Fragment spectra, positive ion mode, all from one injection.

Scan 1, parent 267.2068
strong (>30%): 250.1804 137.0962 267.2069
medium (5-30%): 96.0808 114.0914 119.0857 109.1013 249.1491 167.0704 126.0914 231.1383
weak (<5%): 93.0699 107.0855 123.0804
Composition C15H27N2O2+; not identified further. Eluted at 402 s.
Peak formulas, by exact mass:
93.0699 = C7H9+
96.0808 = C6H10N+
109.1013 = C8H13+
114.0914 = C6H12NO+
119.0857 = C9H11+
126.0914 = C7H12NO+
137.0962 = C9H13O+
250.1804 = C15H24NO2+ loss of NH3
267.2069 = C15H27N2O2+ (precursor)

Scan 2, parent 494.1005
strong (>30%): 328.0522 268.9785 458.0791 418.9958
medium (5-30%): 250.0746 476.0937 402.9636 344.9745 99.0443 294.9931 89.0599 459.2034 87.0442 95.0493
Formula only (level 4): C17H16FN9O6S, [M+H]+. Eluted at 405 s.
Peak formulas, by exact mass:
87.0442 = C4H7O2+
89.0599 = C4H9O2+
95.0493 = C6H7O+
99.0443 = C5H7O2+
458.0791 = C17H13FN9O4S+ loss of 2 H2O

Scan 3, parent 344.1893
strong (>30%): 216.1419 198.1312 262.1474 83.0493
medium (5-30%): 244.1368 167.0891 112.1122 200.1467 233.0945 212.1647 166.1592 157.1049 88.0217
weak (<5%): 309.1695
Likely formula C17H29NO4S ([M+H]+, ion C17H30NO4S+). Eluted at 410 s.
Peak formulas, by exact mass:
83.0493 = C5H7O+
88.0217 = C3H6NS+
112.1122 = C7H14N+
157.1049 = C9H17S+
166.1592 = C11H20N+
167.0891 = C10H15S+
198.1312 = C11H20NS+
200.1467 = C11H22NS+
212.1647 = C12H22NO2+
216.1419 = C11H22NOS+
244.1368 = C12H22NO2S+
262.1474 = C12H24NO3S+ loss of C5H6O

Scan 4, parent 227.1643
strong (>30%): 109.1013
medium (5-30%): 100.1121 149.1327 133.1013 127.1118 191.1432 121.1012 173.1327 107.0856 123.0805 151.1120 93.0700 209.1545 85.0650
Likely formula C13H22O3 ([M+H]+, ion C13H23O3+). Eluted at 410 s.
Peak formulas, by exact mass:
85.0650 = C5H9O+
93.0700 = C7H9+
107.0856 = C8H11+
109.1013 = C8H13+
121.1012 = C9H13+
123.0805 = C8H11O+
127.1118 = C8H15O+
133.1013 = C10H13+ loss of C3H10O3
149.1327 = C11H17+ loss of C2H6O3
151.1120 = C10H15O+ loss of C3H8O2
173.1327 = C13H17+ loss of 3 H2O
191.1432 = C13H19O+ loss of 2 H2O
209.1545 = C13H21O2+ loss of H2O

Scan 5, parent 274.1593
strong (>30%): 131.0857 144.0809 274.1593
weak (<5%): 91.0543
Likely formula C20H19N ([M+H]+, ion C20H20N+). Eluted at 412 s.
Peak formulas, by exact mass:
131.0857 = C10H11+
144.0809 = C10H10N+
274.1593 = C20H20N+ (precursor)

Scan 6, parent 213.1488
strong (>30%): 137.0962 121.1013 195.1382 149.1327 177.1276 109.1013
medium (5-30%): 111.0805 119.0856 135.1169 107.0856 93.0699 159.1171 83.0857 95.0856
Likely formula C12H20O3 ([M+H]+, ion C12H21O3+). Eluted at 413 s.
Peak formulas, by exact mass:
83.0857 = C6H11+
93.0699 = C7H9+
95.0856 = C7H11+
107.0856 = C8H11+
109.1013 = C8H13+
111.0805 = C7H11O+
119.0856 = C9H11+ loss of C3H10O3
121.1013 = C9H13+ loss of C3H8O3
135.1169 = C10H15+ loss of C2H6O3
137.0962 = C9H13O+ loss of C3H8O2
149.1327 = C11H17+ loss of CH2O2 + H2O
159.1171 = C12H15+ loss of 3 H2O
177.1276 = C12H17O+ loss of 2 H2O
195.1382 = C12H19O2+ loss of H2O

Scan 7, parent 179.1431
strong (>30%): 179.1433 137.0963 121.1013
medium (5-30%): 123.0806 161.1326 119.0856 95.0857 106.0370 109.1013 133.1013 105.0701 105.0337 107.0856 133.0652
Composition C12H19O+; not identified further. Eluted at 415 s.
Peak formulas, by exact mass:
95.0857 = C7H11+ loss of C5H8O
105.0701 = C8H9+ loss of C4H10O
107.0856 = C8H11+ loss of C4H8O
109.1013 = C8H13+ loss of C4H6O
119.0856 = C9H11+ loss of C3H8O
121.1013 = C9H13+ loss of C3H6O
123.0806 = C8H11O+ loss of C4H8
133.1013 = C10H13+ loss of C2H6O
137.0963 = C9H13O+ loss of C3H6
161.1326 = C12H17+ loss of H2O
179.1433 = C12H19O+ (precursor)

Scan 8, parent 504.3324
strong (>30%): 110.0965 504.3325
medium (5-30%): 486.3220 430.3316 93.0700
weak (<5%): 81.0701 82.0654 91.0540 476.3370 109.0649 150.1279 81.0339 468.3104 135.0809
Composition C29H46NO6+; not identified further. Eluted at 419 s.
Peak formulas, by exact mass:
93.0700 = C7H9+
110.0965 = C7H12N+
430.3316 = C27H44NO3+ loss of C2H2O3
486.3220 = C29H44NO5+ loss of H2O
504.3325 = C29H46NO6+ (precursor)

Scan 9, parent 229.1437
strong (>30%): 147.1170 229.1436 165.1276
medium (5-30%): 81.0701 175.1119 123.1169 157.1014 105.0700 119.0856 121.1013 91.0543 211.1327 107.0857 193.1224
C12H20O4, [M+H]+: FA 12:2;O2 or an isomer (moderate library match). Belongs to fatty acid. Eluted at 421 s.
Peak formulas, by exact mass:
81.0701 = C6H9+
91.0543 = C7H7+
105.0700 = C8H9+
107.0857 = C8H11+
119.0856 = C9H11+
121.1013 = C9H13+
123.1169 = C9H15+
147.1170 = C11H15+ loss of CH6O4
157.1014 = C12H13+ loss of H8O4
165.1276 = C11H17O+ loss of CH2O2 + H2O
175.1119 = C12H15O+ loss of 3 H2O
193.1224 = C12H17O2+ loss of 2 H2O
229.1436 = C12H21O4+ (precursor)

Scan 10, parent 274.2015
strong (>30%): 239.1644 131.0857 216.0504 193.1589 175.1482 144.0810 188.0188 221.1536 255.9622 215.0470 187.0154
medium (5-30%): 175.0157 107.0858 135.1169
Composition C14H28NO4+; not identified further. Eluted at 422 s.
Peak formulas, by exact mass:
107.0858 = C8H11+
131.0857 = C10H11+
135.1169 = C10H15+
175.1482 = C13H19+ loss of CH9NO4
193.1589 = C13H21O+ loss of CH7NO3
221.1536 = C14H21O2+ loss of 2 H2O + NH3
239.1644 = C14H23O3+ loss of H2O + NH3

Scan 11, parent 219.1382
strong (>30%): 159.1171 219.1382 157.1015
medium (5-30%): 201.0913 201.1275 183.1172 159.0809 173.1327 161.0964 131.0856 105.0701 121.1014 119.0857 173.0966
Composition C14H19O2+; not identified further. Eluted at 425 s.
Peak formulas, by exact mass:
105.0701 = C8H9+
119.0857 = C9H11+
121.1014 = C9H13+ loss of C5H6O2
131.0856 = C10H11+ loss of C4H8O2
157.1015 = C12H13+ loss of C2H6O2
159.0809 = C11H11O+ loss of C3H8O
159.1171 = C12H15+ loss of C2H4O2
161.0964 = C11H13O+ loss of C3H6O
173.0966 = C12H13O+ loss of C2H6O
173.1327 = C13H17+ loss of CH2O2
183.1172 = C14H15+ loss of 2 H2O
201.1275 = C14H17O+ loss of H2O
219.1382 = C14H19O2+ (precursor)

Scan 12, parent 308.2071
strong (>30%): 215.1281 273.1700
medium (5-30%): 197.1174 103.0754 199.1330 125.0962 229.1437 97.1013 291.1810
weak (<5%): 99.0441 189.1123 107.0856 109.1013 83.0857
Likely formula C14H26O6 ([M+NH4]+, ion C14H30NO6+). Likely class: Hydroxy acids and derivatives. Eluted at 425 s.
Structure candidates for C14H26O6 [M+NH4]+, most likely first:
0.13 COCCOCCOC(=O)CCCCCCCC(=O)O (in silico)
0.87 other
Peak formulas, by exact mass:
97.1013 = C7H13+
99.0441 = C5H7O2+
103.0754 = C5H11O2+
125.0962 = C8H13O+
197.1174 = C11H17O3+
199.1330 = C11H19O3+
215.1281 = C11H19O4+ loss of C3H11NO2
229.1437 = C12H21O4+ loss of C2H9NO2
273.1700 = C14H25O5+ loss of H2O + NH3
291.1810 = C14H27O6+ loss of NH3

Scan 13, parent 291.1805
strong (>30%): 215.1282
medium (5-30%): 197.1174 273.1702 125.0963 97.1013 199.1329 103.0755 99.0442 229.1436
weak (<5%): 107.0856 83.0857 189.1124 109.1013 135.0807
Likely formula C14H26O6 ([M+H]+, ion C14H27O6+). Eluted at 426 s.
Structure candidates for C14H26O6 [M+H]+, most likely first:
0.10 O=C(CCCCCCCC(=O)OCCCO)OCCO (in silico)
0.05 COCCOCCOC(=O)CCCCCCCC(=O)O (in silico)
0.85 other
Peak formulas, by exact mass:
83.0857 = C6H11+
97.1013 = C7H13+
99.0442 = C5H7O2+
103.0755 = C5H11O2+
107.0856 = C8H11+
109.1013 = C8H13+
125.0963 = C8H13O+
189.1124 = C9H17O4+
197.1174 = C11H17O3+ loss of C3H10O3
199.1329 = C11H19O3+ loss of C3H8O3
215.1282 = C11H19O4+ loss of C3H8O2
229.1436 = C12H21O4+ loss of C2H6O2
273.1702 = C14H25O5+ loss of H2O

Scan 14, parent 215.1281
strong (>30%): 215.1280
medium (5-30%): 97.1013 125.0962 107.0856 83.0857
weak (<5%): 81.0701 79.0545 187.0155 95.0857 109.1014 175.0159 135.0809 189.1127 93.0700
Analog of Azelaic acid (O=C(O)CCCCCCCC(=O)O); mass difference +26.0157, +C2H2. So [M+H]+ of C11H18O4. The formula is firmer than the structure. May be an in-source fragment of scan 12. Eluted at 426 s.
Peak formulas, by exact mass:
79.0545 = C6H7+
81.0701 = C6H9+
83.0857 = C6H11+
93.0700 = C7H9+
95.0857 = C7H11+
97.1013 = C7H13+
107.0856 = C8H11+
109.1014 = C8H13+
125.0962 = C8H13O+ loss of C3H6O3
135.0809 = C9H11O+ loss of C2H8O3
189.1127 = C9H17O4+ loss of C2H2
215.1280 = C11H19O4+ (precursor)

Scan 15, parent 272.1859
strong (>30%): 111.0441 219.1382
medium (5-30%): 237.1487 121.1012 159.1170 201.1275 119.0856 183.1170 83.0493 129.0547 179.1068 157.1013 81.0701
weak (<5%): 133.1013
Composition C14H26NO4+; not identified further. Eluted at 426 s.
Peak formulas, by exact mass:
81.0701 = C6H9+
83.0493 = C5H7O+
111.0441 = C6H7O2+
119.0856 = C9H11+
121.1012 = C9H13+
129.0547 = C6H9O3+
133.1013 = C10H13+
157.1013 = C12H13+
159.1170 = C12H15+
179.1068 = C11H15O2+ loss of C3H11NO2
183.1170 = C14H15+ loss of H11NO4
201.1275 = C14H17O+ loss of H9NO3
219.1382 = C14H19O2+ loss of 2 H2O + NH3
237.1487 = C14H21O3+ loss of H2O + NH3

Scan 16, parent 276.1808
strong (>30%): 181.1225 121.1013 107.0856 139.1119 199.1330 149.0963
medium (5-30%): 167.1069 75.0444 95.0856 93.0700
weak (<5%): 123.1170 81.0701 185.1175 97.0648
Composition C13H26NO5+; not identified further. Eluted at 427 s.
Peak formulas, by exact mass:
75.0444 = C3H7O2+
93.0700 = C7H9+
95.0856 = C7H11+
107.0856 = C8H11+
121.1013 = C9H13+
139.1119 = C9H15O+
149.0963 = C10H13O+
167.1069 = C10H15O2+
181.1225 = C11H17O2+ loss of C2H9NO3
199.1330 = C11H19O3+ loss of C2H7NO2

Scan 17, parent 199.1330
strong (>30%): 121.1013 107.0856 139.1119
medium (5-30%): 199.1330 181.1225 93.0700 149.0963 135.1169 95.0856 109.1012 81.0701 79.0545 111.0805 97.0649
Composition C11H19O3+; not identified further. Possibly an in-source product of scan 16. Eluted at 427 s.
Peak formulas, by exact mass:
79.0545 = C6H7+
81.0701 = C6H9+
93.0700 = C7H9+
95.0856 = C7H11+
97.0649 = C6H9O+
107.0856 = C8H11+ loss of C3H8O3
109.1012 = C8H13+ loss of C3H6O3
111.0805 = C7H11O+ loss of C4H8O2
121.1013 = C9H13+ loss of C2H6O3
135.1169 = C10H15+ loss of CH2O2 + H2O
139.1119 = C9H15O+ loss of C2H4O2
149.0963 = C10H13O+ loss of CH6O2
181.1225 = C11H17O2+ loss of H2O
199.1330 = C11H19O3+ (precursor)

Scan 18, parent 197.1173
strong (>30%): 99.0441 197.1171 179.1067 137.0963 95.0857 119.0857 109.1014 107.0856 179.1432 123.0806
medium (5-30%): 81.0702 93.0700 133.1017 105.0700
Composition C11H17O3+; not identified further. Co-elutes with scan 12, which gives this ion as a fragment: possibly formed in the source. Eluted at 428 s.
Peak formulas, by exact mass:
81.0702 = C6H9+
93.0700 = C7H9+
95.0857 = C7H11+
99.0441 = C5H7O2+ loss of C6H10O
105.0700 = C8H9+ loss of C3H8O3
107.0856 = C8H11+ loss of C3H6O3
109.1014 = C8H13+ loss of C3H4O3
119.0857 = C9H11+ loss of C2H6O3
123.0806 = C8H11O+ loss of C3H6O2
133.1017 = C10H13+ loss of CH2O2 + H2O
137.0963 = C9H13O+ loss of C2H4O2
179.1067 = C11H15O2+ loss of H2O
197.1171 = C11H17O3+ (precursor)

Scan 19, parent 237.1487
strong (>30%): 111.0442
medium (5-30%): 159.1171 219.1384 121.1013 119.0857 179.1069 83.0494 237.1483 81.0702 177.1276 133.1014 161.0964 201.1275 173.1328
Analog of 7-methylidene-10-oxo-4-propan-2-ylundec-5-enoic acid (C=C(C=CC(CCC(=O)O)C(C)C)CCC(C)=O); mass difference -16.0313, -CH4. That gives C14H20O3 ([M+H]+). Treat the relationship as a lead only. Possibly an in-source product of scan 15. Eluted at 429 s.
Peak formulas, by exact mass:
81.0702 = C6H9+
111.0442 = C6H7O2+
119.0857 = C9H11+
121.1013 = C9H13+
133.1014 = C10H13+
159.1171 = C12H15+ loss of C2H6O3
161.0964 = C11H13O+ loss of C3H8O2
173.1328 = C13H17+ loss of CH2O2 + H2O
177.1276 = C12H17O+ loss of C2H4O2
179.1069 = C11H15O2+ loss of C3H6O
201.1275 = C14H17O+ loss of 2 H2O
219.1384 = C14H19O2+ loss of H2O
237.1483 = C14H21O3+ (precursor)

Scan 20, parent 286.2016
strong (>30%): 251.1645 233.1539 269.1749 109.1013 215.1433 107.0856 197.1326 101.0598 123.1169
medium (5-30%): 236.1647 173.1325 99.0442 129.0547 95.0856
Composition C15H28NO4+; not identified further. Eluted at 431 s.
Peak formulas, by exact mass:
95.0856 = C7H11+
99.0442 = C5H7O2+
101.0598 = C5H9O2+
107.0856 = C8H11+
109.1013 = C8H13+
123.1169 = C9H15+
129.0547 = C6H9O3+
173.1325 = C13H17+
197.1326 = C15H17+ loss of H11NO4
215.1433 = C15H19O+ loss of H9NO3
233.1539 = C15H21O2+ loss of 2 H2O + NH3
236.1647 = C14H22NO2+ loss of CH6O2
251.1645 = C15H23O3+ loss of H2O + NH3
269.1749 = C15H25O4+ loss of NH3

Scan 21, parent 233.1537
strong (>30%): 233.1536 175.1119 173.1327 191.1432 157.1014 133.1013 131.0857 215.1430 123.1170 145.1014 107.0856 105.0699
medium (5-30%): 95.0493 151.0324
Composition C15H21O2+; not identified further. Eluted at 432 s.
Peak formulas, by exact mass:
95.0493 = C6H7O+
105.0699 = C8H9+
107.0856 = C8H11+
123.1170 = C9H15+
131.0857 = C10H11+
133.1013 = C10H13+
145.1014 = C11H13+ loss of C4H8O2
157.1014 = C12H13+ loss of C3H8O2
173.1327 = C13H17+ loss of C2H4O2
175.1119 = C12H15O+ loss of C3H6O
191.1432 = C13H19O+ loss of C2H2O
215.1430 = C15H19O+ loss of H2O
233.1536 = C15H21O2+ (precursor)

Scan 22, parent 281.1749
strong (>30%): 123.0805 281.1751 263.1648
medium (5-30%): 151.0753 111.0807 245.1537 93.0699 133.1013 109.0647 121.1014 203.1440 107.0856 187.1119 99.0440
Composition C16H25O4+; not identified further. Eluted at 433 s.
Peak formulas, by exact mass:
93.0699 = C7H9+
99.0440 = C5H7O2+
107.0856 = C8H11+
109.0647 = C7H9O+
111.0807 = C7H11O+
121.1014 = C9H13+
123.0805 = C8H11O+
133.1013 = C10H13+
151.0753 = C9H11O2+
187.1119 = C13H15O+ loss of C3H10O3
203.1440 = C14H19O+ loss of C2H6O3
245.1537 = C16H21O2+ loss of 2 H2O
263.1648 = C16H23O3+ loss of H2O
281.1751 = C16H25O4+ (precursor)

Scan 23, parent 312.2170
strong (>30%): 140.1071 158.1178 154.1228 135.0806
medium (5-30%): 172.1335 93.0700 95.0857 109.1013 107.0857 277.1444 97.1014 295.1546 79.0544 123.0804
Composition C17H30NO4+; not identified further. Eluted at 437 s.
Peak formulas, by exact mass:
79.0544 = C6H7+
93.0700 = C7H9+
95.0857 = C7H11+
97.1014 = C7H13+
107.0857 = C8H11+
109.1013 = C8H13+
123.0804 = C8H11O+
135.0806 = C9H11O+
140.1071 = C8H14NO+
154.1228 = C9H16NO+
158.1178 = C8H16NO2+
172.1335 = C9H18NO2+

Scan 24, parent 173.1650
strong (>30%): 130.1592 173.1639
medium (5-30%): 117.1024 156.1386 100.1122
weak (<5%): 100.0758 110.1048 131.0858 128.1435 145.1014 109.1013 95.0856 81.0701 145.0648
Likely formula C9H20N2O ([M+H]+, ion C9H21N2O+). Likely class: Organic carbonic acids and derivatives. Eluted at 440 s.
Structure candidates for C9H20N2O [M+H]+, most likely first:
0.46 1,1-dibutylurea, CCCCN(CCCC)C(N)=O
0.54 other
Peak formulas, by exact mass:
100.1122 = C6H14N+ loss of C3H7NO
117.1024 = C5H13N2O+ loss of C4H8
130.1592 = C8H20N+ loss of HNCO
156.1386 = C9H18NO+ loss of NH3
173.1639 = C9H21N2O+ (precursor)

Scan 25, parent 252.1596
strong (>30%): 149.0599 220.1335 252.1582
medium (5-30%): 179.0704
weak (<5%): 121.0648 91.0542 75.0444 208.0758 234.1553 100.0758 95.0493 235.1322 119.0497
Likely formula C14H21NO3 ([M+H]+, ion C14H22NO3+). Likely class: Benzene and substituted derivatives. Eluted at 441 s.
Structure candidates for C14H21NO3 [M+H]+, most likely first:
0.14 CCN(CC)C(=O)c1cccc(C(OC)OC)c1 (in silico)
0.04 N,N-diethyl-4-methoxy-3-(methoxymethyl)benzamide, CCN(CC)C(=O)c1ccc(OC)c(COC)c1
0.82 other
Peak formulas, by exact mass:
149.0599 = C9H9O2+
179.0704 = C10H11O3+ loss of C4H11N
220.1335 = C13H18NO2+ loss of CH4O
252.1582 = C14H22NO3+ (precursor)

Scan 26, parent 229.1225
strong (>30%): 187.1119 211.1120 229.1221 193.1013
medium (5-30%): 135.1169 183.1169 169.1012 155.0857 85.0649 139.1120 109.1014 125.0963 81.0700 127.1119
Composition C15H17O2+; not identified further. Eluted at 443 s.
Peak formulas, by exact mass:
81.0700 = C6H9+
85.0649 = C5H9O+
109.1014 = C8H13+
125.0963 = C8H13O+
155.0857 = C12H11+ loss of C3H6O2
169.1012 = C13H13+ loss of C2H4O2
183.1169 = C14H15+ loss of CH2O2
187.1119 = C13H15O+ loss of C2H2O
193.1013 = C15H13+ loss of 2 H2O
211.1120 = C15H15O+ loss of H2O
229.1221 = C15H17O2+ (precursor)

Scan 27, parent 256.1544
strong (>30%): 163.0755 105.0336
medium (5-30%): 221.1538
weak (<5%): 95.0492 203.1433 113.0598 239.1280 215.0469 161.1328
Composition C13H22NO4+; not identified further. Eluted at 449 s.
Peak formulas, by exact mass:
105.0336 = C7H5O+
163.0755 = C10H11O2+ loss of C3H11NO2

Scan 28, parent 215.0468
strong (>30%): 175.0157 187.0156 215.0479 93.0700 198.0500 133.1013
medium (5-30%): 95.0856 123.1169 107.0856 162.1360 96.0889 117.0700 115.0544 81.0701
Likely formula C9H11O4P ([M+H]+, ion C9H12O4P+). Eluted at 449 s.
Peak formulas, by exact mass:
81.0701 = C6H9+
93.0700 = C7H9+
95.0856 = C7H11+
107.0856 = C8H11+
115.0544 = C9H7+ loss of H5O4P
117.0700 = C9H9+ loss of H3PO4
175.0157 = C6H8O4P+ loss of C3H4
187.0156 = C7H8O4P+ loss of C2H4
215.0479 = C9H12O4P+ (precursor)

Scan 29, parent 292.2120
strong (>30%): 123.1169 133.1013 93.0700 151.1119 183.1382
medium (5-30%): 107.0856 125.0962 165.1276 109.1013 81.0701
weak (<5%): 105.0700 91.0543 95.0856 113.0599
Likely formula C14H26O5 ([M+NH4]+, ion C14H30NO5+). Eluted at 452 s.
Peak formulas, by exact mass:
81.0701 = C6H9+
93.0700 = C7H9+
105.0700 = C8H9+
107.0856 = C8H11+
109.1013 = C8H13+
123.1169 = C9H15+
125.0962 = C8H13O+
133.1013 = C10H13+
151.1119 = C10H15O+
165.1276 = C11H17O+
183.1382 = C11H19O2+

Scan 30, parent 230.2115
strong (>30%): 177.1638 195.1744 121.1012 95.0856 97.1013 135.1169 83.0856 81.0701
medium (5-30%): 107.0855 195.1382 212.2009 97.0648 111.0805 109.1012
Composition C13H28NO2+; not identified further. Likely class: Fatty Acyls. Eluted at 459 s.
Peak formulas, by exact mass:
81.0701 = C6H9+
83.0856 = C6H11+
95.0856 = C7H11+
97.0648 = C6H9O+
97.1013 = C7H13+
107.0855 = C8H11+
109.1012 = C8H13+
111.0805 = C7H11O+
121.1012 = C9H13+
135.1169 = C10H15+ loss of C3H13NO2
177.1638 = C13H21+ loss of 2 H2O + NH3
195.1744 = C13H23O+ loss of H2O + NH3
212.2009 = C13H26NO+ loss of H2O

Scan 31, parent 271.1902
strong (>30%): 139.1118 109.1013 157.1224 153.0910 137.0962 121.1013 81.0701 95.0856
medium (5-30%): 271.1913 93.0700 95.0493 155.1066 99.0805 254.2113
Composition C15H27O4+; not identified further. Eluted at 460 s.
Peak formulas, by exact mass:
81.0701 = C6H9+
93.0700 = C7H9+
95.0493 = C6H7O+
95.0856 = C7H11+
99.0805 = C6H11O+
109.1013 = C8H13+
121.1013 = C9H13+
137.0962 = C9H13O+
139.1118 = C9H15O+
153.0910 = C9H13O2+
155.1066 = C9H15O2+
157.1224 = C9H17O2+
271.1913 = C15H27O4+ (precursor)

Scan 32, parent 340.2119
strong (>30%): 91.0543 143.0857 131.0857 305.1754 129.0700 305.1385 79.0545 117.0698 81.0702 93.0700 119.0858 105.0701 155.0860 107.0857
Composition C18H30NO5+; not identified further. Eluted at 462 s.
Peak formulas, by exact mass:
79.0545 = C6H7+
81.0702 = C6H9+
91.0543 = C7H7+
93.0700 = C7H9+
105.0701 = C8H9+
107.0857 = C8H11+
117.0698 = C9H9+
119.0858 = C9H11+
129.0700 = C10H9+
131.0857 = C10H11+
143.0857 = C11H11+
155.0860 = C12H11+
305.1754 = C18H25O4+ loss of H2O + NH3

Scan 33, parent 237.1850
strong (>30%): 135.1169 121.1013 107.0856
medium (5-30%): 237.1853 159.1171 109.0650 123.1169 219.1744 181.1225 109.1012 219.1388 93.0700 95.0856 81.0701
Composition C15H25O2+; not identified further. Eluted at 463 s.
Peak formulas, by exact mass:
81.0701 = C6H9+
93.0700 = C7H9+
95.0856 = C7H11+
107.0856 = C8H11+
109.0650 = C7H9O+
109.1012 = C8H13+
121.1013 = C9H13+
123.1169 = C9H15+
135.1169 = C10H15+
159.1171 = C12H15+ loss of C3H10O2
181.1225 = C11H17O2+ loss of C4H8
219.1744 = C15H23O+ loss of H2O
237.1853 = C15H25O2+ (precursor)

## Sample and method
Source given for the study: environmental samples
Acquired on: Q Exactive
Study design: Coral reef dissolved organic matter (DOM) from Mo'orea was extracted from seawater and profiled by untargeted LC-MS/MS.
Material: seawater DOM (PPL extract)
Setting: coral reef, Mo'orea
Method: Q Exactive LC-MS/MS, PPL extract
Dataset: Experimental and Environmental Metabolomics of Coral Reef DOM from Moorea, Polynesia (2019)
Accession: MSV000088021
